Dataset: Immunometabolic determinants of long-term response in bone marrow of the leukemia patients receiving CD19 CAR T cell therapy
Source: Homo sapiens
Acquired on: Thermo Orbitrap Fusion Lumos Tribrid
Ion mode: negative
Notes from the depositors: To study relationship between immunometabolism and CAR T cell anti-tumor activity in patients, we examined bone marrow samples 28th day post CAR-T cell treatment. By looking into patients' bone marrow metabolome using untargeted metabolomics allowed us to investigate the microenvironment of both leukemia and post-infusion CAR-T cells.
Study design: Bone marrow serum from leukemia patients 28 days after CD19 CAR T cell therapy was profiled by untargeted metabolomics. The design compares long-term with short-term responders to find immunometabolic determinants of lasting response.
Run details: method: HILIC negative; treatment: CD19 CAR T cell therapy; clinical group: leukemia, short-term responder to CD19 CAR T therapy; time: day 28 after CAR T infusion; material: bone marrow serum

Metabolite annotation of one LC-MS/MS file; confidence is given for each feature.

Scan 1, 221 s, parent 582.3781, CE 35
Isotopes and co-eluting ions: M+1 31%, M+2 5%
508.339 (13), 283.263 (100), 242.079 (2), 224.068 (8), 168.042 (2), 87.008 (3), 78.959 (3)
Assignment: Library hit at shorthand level: LPC 18:0 | C26H54NO7P | [M+CH3COO]-.
Peak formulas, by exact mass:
- 78.959 = O3P-
- 168.042 = C4H11NO4P-
- 224.068 = C7H15NO5P-
- 242.079 = C7H17NO6P-
- 283.263 = C18H35O2-

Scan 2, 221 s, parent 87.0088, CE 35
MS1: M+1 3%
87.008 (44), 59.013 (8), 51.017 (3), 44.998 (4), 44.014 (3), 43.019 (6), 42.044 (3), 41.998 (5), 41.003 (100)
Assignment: The ion is C3H3O3-. Confidence 1.00.
Peak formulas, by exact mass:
- 41.003 = C2HO- (loss of CH2O2)
- 43.019 = C2H3O- (loss of CO2)
- 59.013 = C2H3O2- (loss of CO)
- 87.008 = precursor

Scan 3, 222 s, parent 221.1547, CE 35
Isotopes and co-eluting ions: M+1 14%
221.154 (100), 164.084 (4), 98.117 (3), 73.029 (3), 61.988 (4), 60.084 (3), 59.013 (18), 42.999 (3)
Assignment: The ion is C14H21O2-. Confidence 1.00.
Peak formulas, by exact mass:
- 59.013 = C2H3O2-
- 73.029 = C3H5O2-
- 164.084 = C10H12O2-•
- 221.154 = precursor

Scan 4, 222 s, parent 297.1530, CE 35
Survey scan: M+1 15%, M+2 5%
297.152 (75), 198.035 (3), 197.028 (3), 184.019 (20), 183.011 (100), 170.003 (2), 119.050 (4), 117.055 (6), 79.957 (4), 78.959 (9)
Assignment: C16H25O3S-; most likely C16H26O3S as [M-H]-. No structure assigned. Confidence 0.98.
Peak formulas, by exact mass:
- 117.055 = C5H9O3-
- 183.011 = C8H7O3S-
- 184.019 = C8H8O3S-•
- 297.152 = precursor
Candidates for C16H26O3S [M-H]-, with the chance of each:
- 4-decan-3-ylbenzenesulfonic acid, CCCCCCCC(CC)c1ccc(S(=O)(=O)O)cc1 12%
- 4-decan-2-ylbenzenesulfonic acid, CCCCCCCCC(C)c1ccc(S(=O)(=O)O)cc1 7%
- 4-decylbenzenesulfonic acid, CCCCCCCCCCc1ccc(S(=O)(=O)O)cc1 5%
- 4-decan-5-ylbenzenesulfonic acid, CCCCCC(CCCC)c1ccc(S(=O)(=O)O)cc1 4%
- C10-LAS, CCCCCCC(CCC)c1ccc(S(=O)(=O)O)cc1 4%
- not listed 68%

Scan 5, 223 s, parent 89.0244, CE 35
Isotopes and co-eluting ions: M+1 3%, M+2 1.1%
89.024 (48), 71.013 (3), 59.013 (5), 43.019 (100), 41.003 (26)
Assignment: The ion is C3H5O3-. Possibly formed in the source. Confidence 1.00.
Peak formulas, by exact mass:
- 41.003 = C2HO- (loss of CH4O2)
- 43.019 = C2H3O- (loss of CH2O2)
- 59.013 = C2H3O2- (loss of CH2O)
- 89.024 = precursor

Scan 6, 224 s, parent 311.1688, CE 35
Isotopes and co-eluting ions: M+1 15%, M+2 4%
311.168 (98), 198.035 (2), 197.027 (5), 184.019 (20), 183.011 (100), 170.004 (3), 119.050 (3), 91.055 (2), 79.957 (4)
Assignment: C17H27O3S-; most likely C17H28O3S as [M-H]-. No structure assigned. Confidence 0.99.
Peak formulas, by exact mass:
- 183.011 = C8H7O3S-
- 184.019 = C8H8O3S-•
- 197.027 = C9H9O3S-
- 311.168 = precursor
Candidates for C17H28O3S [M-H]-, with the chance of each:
- 4-undecan-3-ylbenzenesulfonic acid, CCCCCCCCC(CC)c1ccc(S(=O)(=O)O)cc1 13%
- 4-undecan-6-ylbenzenesulfonic acid, CCCCCC(CCCCC)c1ccc(S(=O)(=O)O)cc1 11%
- C11-LAS, CCCCCCC(CCCC)c1ccc(S(=O)(=O)O)cc1 7%
- 4-undecan-2-ylbenzenesulfonic acid, CCCCCCCCCC(C)c1ccc(S(=O)(=O)O)cc1 7%
- not listed 62%

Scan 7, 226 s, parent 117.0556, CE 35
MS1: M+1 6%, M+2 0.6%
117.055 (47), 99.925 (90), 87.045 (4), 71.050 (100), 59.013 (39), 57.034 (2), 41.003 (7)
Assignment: The ion is C5H9O3-. Class: Fatty Acyls. Confidence 1.00.
Peak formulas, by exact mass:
- 41.003 = C2HO- (loss of C3H8O2)
- 59.013 = C2H3O2- (loss of C3H6O)
- 71.050 = C4H7O- (loss of CH2O2)
- 117.055 = precursor

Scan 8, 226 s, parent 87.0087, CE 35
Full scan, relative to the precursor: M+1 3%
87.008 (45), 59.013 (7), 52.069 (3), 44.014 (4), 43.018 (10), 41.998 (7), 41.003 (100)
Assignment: The ion is C3H3O3-. Confidence 1.00.
Peak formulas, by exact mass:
- 41.003 = C2HO- (loss of CH2O2)
- 43.018 = C2H3O- (loss of CO2)
- 59.013 = C2H3O2- (loss of CO)
- 87.008 = precursor

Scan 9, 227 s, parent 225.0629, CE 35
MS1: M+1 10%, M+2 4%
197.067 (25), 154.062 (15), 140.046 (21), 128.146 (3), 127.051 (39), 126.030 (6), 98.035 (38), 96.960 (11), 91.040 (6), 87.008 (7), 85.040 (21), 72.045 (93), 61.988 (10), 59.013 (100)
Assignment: The ion is C8H9N4O4-. Confidence 1.00.
Peak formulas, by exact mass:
- 59.013 = C2H3O2-
- 72.045 = C3H6NO-
- 85.040 = C3H5N2O-
- 87.008 = C3H3O3-
- 98.035 = C3H4N3O-
- 126.030 = C4H4N3O2- (loss of C4H5NO2)
- 127.051 = C5H7N2O2- (loss of C3H2N2O2)
- 140.046 = C5H6N3O2- (loss of C3H3NO2)
- 154.062 = C6H8N3O2- (loss of C2HNO2)
- 197.067 = C7H9N4O3- (loss of CO)

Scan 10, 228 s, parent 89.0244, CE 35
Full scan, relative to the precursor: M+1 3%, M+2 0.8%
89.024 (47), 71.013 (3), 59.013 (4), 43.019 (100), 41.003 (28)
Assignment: The ion is C3H5O3-. Possibly formed in the source. Confidence 1.00.
Peak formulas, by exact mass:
- 41.003 = C2HO- (loss of CH4O2)
- 43.019 = C2H3O- (loss of CH2O2)
- 89.024 = precursor

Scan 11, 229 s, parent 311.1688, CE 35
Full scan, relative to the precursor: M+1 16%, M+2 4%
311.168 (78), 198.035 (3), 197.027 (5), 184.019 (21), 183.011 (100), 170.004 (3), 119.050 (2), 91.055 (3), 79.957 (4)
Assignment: C17H27O3S-; most likely C17H28O3S as [M-H]-. No structure assigned. Confidence 0.99.
Peak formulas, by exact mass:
- 183.011 = C8H7O3S-
- 184.019 = C8H8O3S-•
- 197.027 = C9H9O3S-
- 311.168 = precursor
Candidates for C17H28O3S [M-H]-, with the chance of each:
- 4-undecan-3-ylbenzenesulfonic acid, CCCCCCCCC(CC)c1ccc(S(=O)(=O)O)cc1 13%
- 4-undecan-6-ylbenzenesulfonic acid, CCCCCC(CCCCC)c1ccc(S(=O)(=O)O)cc1 11%
- C11-LAS, CCCCCCC(CCCC)c1ccc(S(=O)(=O)O)cc1 7%
- 4-undecan-2-ylbenzenesulfonic acid, CCCCCCCCCC(C)c1ccc(S(=O)(=O)O)cc1 7%
- not listed 62%

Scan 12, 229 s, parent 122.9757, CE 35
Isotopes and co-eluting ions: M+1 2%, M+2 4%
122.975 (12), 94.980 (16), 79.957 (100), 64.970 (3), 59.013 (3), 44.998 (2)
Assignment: C2H3O4S-; most likely C2H4O4S as [M-H]-. No structure assigned. Confidence 1.00.
Peak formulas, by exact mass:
- 94.980 = CH3O3S- (loss of CO)
- 122.975 = precursor
Candidates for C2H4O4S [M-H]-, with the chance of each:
- Sulfoacetaldehyde, O=CCS(=O)(=O)O 48%
- oxirane-2-sulfonic acid, O=S(=O)(O)C1CO1 4%
- not listed 48%

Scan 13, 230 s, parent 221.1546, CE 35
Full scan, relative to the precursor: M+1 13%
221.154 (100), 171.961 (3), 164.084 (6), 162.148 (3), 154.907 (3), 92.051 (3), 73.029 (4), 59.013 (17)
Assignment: C14H21O2-; most likely C14H22O2 as [M-H]-. No structure assigned. Confidence 0.94.
Peak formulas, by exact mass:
- 59.013 = C2H3O2-
- 73.029 = C3H5O2-
- 164.084 = C10H12O2-•
- 221.154 = precursor
Candidates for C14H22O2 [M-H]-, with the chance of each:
- 2,5-Di-tert-butylhydroquinone, CC(C)(C)c1cc(O)c(C(C)(C)C)cc1O 33%
- 2,6-Di-tert-butylhydroquinone, CC(C)(C)c1cc(O)cc(C(C)(C)C)c1O 14%
- not listed 53%

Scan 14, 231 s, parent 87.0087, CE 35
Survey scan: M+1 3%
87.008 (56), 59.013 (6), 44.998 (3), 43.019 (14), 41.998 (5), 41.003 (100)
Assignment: The ion is C3H3O3-. Confidence 1.00.
Peak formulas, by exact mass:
- 41.003 = C2HO- (loss of CH2O2)
- 43.019 = C2H3O- (loss of CO2)
- 59.013 = C2H3O2- (loss of CO)
- 87.008 = precursor

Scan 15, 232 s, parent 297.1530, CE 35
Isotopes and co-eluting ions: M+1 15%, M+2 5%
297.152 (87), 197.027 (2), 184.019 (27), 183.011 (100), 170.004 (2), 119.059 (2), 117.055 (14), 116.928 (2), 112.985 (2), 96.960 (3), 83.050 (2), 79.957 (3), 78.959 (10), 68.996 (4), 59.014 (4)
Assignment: C16H25O3S-; most likely C16H26O3S as [M-H]-. No structure assigned. Class: Benzene and substituted derivatives. Confidence 0.96.
Peak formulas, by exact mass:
- 59.014 = C2H3O2-
- 117.055 = C5H9O3-
- 183.011 = C8H7O3S-
- 184.019 = C8H8O3S-•
- 297.152 = precursor
Candidates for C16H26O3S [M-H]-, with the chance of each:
- 4-decan-3-ylbenzenesulfonic acid, CCCCCCCC(CC)c1ccc(S(=O)(=O)O)cc1 11%
- 4-decan-2-ylbenzenesulfonic acid, CCCCCCCCC(C)c1ccc(S(=O)(=O)O)cc1 7%
- 4-decylbenzenesulfonic acid, CCCCCCCCCCc1ccc(S(=O)(=O)O)cc1 5%
- 4-decan-5-ylbenzenesulfonic acid, CCCCCC(CCCC)c1ccc(S(=O)(=O)O)cc1 4%
- C10-LAS, CCCCCCC(CCC)c1ccc(S(=O)(=O)O)cc1 4%
- not listed 69%

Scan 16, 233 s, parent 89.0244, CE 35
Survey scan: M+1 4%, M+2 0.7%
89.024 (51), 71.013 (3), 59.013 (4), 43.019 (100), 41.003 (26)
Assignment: The ion is C3H5O3-. Possibly formed in the source. Confidence 1.00.
Peak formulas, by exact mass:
- 41.003 = C2HO- (loss of CH4O2)
- 43.019 = C2H3O- (loss of CH2O2)
- 89.024 = precursor

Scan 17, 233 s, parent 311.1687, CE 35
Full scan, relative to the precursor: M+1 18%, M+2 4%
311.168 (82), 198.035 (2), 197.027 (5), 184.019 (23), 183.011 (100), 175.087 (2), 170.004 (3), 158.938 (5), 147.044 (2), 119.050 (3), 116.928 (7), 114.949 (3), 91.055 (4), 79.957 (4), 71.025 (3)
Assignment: C17H27O3S-; most likely C17H28O3S as [M-H]-. No structure assigned. Class: Benzene and substituted derivatives. Confidence 0.98.
Peak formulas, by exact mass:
- 91.055 = C7H7-
- 183.011 = C8H7O3S-
- 184.019 = C8H8O3S-•
- 197.027 = C9H9O3S-
- 311.168 = precursor
Candidates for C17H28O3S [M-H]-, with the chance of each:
- 4-undecan-3-ylbenzenesulfonic acid, CCCCCCCCC(CC)c1ccc(S(=O)(=O)O)cc1 13%
- 4-undecan-6-ylbenzenesulfonic acid, CCCCCC(CCCCC)c1ccc(S(=O)(=O)O)cc1 11%
- C11-LAS, CCCCCCC(CCCC)c1ccc(S(=O)(=O)O)cc1 7%
- 4-undecan-2-ylbenzenesulfonic acid, CCCCCCCCCC(C)c1ccc(S(=O)(=O)O)cc1 7%
- not listed 62%

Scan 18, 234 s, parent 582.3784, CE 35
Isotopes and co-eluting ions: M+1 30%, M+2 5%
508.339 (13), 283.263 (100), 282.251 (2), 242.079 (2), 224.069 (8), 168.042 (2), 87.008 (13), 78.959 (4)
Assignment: LPC 18:0, C26H54NO7P, [M+CH3COO]- (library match).
Peak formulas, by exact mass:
- 78.959 = O3P-
- 168.042 = C4H11NO4P-
- 224.069 = C7H15NO5P-
- 242.079 = C7H17NO6P-
- 283.263 = C18H35O2-

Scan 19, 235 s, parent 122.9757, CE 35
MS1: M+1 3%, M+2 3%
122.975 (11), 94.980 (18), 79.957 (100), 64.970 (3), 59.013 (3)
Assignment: C2H3O4S-; most likely C2H4O4S as [M-H]-. No structure assigned. Confidence 1.00.
Peak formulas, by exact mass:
- 94.980 = CH3O3S- (loss of CO)
- 122.975 = precursor
Candidates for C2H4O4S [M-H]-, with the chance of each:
- Sulfoacetaldehyde, O=CCS(=O)(=O)O 48%
- oxirane-2-sulfonic acid, O=S(=O)(O)C1CO1 4%
- not listed 48%

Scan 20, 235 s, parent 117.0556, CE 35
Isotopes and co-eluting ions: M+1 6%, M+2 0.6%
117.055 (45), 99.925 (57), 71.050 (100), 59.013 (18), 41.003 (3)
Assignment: The ion is C5H9O3-. Confidence 0.99.
Peak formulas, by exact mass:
- 59.013 = C2H3O2- (loss of C3H6O)
- 71.050 = C4H7O- (loss of CH2O2)
- 117.055 = precursor

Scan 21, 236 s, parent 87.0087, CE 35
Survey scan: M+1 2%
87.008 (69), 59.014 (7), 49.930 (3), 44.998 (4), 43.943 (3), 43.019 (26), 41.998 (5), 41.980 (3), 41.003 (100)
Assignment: The ion is C3H3O3-. Confidence 1.00.
Peak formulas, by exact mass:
- 41.003 = C2HO- (loss of CH2O2)
- 43.019 = C2H3O- (loss of CO2)
- 44.998 = CHO2- (loss of C2H2O)
- 59.014 = C2H3O2- (loss of CO)
- 87.008 = precursor

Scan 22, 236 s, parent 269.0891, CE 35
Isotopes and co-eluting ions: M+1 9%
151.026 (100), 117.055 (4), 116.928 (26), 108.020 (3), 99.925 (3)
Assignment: C10H13N4O5-; most likely C10H14N4O5 as [M-H]-. No structure assigned. Confidence 0.73.
Peak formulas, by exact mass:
- 151.026 = C5H3N4O2-

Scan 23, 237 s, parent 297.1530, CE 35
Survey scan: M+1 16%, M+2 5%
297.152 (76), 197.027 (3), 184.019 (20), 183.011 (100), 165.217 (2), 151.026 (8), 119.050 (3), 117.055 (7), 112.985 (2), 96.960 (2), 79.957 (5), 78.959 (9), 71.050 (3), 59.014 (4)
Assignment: C16H25O3S-; most likely C16H26O3S as [M-H]-. No structure assigned. Confidence 0.96.
Peak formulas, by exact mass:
- 117.055 = C5H9O3-
- 183.011 = C8H7O3S-
- 184.019 = C8H8O3S-•
- 297.152 = precursor
Candidates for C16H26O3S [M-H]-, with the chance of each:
- 4-decan-3-ylbenzenesulfonic acid, CCCCCCCC(CC)c1ccc(S(=O)(=O)O)cc1 11%
- 4-decan-2-ylbenzenesulfonic acid, CCCCCCCCC(C)c1ccc(S(=O)(=O)O)cc1 7%
- 4-decylbenzenesulfonic acid, CCCCCCCCCCc1ccc(S(=O)(=O)O)cc1 5%
- 4-decan-5-ylbenzenesulfonic acid, CCCCCC(CCCC)c1ccc(S(=O)(=O)O)cc1 4%
- C10-LAS, CCCCCCC(CCC)c1ccc(S(=O)(=O)O)cc1 4%
- not listed 69%

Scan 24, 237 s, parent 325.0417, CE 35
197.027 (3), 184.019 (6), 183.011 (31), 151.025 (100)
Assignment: The ion is C10H6N8NaO4-. Another ion of the same compound would help confirm this. Confidence 0.93.
Peak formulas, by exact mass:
- 151.025 = C5H3N4O2-

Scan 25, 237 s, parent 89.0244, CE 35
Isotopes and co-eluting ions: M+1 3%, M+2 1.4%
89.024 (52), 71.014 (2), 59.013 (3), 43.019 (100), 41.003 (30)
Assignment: The ion is C3H5O3-. Possibly formed in the source. Confidence 1.00.
Peak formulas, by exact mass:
- 41.003 = C2HO- (loss of CH4O2)
- 43.019 = C2H3O- (loss of CH2O2)
- 89.024 = precursor

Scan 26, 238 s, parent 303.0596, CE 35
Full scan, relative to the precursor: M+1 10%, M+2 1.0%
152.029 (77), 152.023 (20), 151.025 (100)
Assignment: The ion is C10H7N8O4-. Another ion of the same compound would help confirm this. Confidence 0.94.
Peak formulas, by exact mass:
- 151.025 = C5H3N4O2-
- 152.023 = C6H4N2O3-•

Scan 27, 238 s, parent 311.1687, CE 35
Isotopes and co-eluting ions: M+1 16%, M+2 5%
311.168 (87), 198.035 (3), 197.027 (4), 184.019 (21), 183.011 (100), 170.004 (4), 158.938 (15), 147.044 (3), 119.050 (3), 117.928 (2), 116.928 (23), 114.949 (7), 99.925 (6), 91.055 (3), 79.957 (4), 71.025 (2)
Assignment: C17H27O3S-; most likely C17H28O3S as [M-H]-. No structure assigned. Class: Benzene and substituted derivatives. Confidence 0.95.
Peak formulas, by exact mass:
- 183.011 = C8H7O3S-
- 184.019 = C8H8O3S-•
- 197.027 = C9H9O3S-
- 311.168 = precursor
Candidates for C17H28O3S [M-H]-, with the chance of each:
- 4-undecan-3-ylbenzenesulfonic acid, CCCCCCCCC(CC)c1ccc(S(=O)(=O)O)cc1 13%
- 4-undecan-6-ylbenzenesulfonic acid, CCCCCC(CCCCC)c1ccc(S(=O)(=O)O)cc1 11%
- C11-LAS, CCCCCCC(CCCC)c1ccc(S(=O)(=O)O)cc1 7%
- 4-undecan-2-ylbenzenesulfonic acid, CCCCCCCCCC(C)c1ccc(S(=O)(=O)O)cc1 7%
- not listed 62%

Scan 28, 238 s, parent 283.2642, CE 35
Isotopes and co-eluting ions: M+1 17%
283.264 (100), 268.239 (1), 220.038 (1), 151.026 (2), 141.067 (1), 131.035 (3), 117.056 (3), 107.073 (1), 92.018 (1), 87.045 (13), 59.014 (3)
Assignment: C18H35O2-; most likely C18H36O2 as [M-H]-. No structure assigned. Confidence 0.95.
Peak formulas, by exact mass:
- 59.014 = C2H3O2-
- 87.045 = C4H7O2-
- 283.264 = precursor

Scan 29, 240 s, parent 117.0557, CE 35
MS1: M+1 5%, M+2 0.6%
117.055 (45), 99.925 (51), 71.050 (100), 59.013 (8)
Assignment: The ion is C5H9O3-. Confidence 0.99.
Peak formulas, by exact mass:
- 59.013 = C2H3O2- (loss of C3H6O)
- 71.050 = C4H7O- (loss of CH2O2)
- 117.055 = precursor
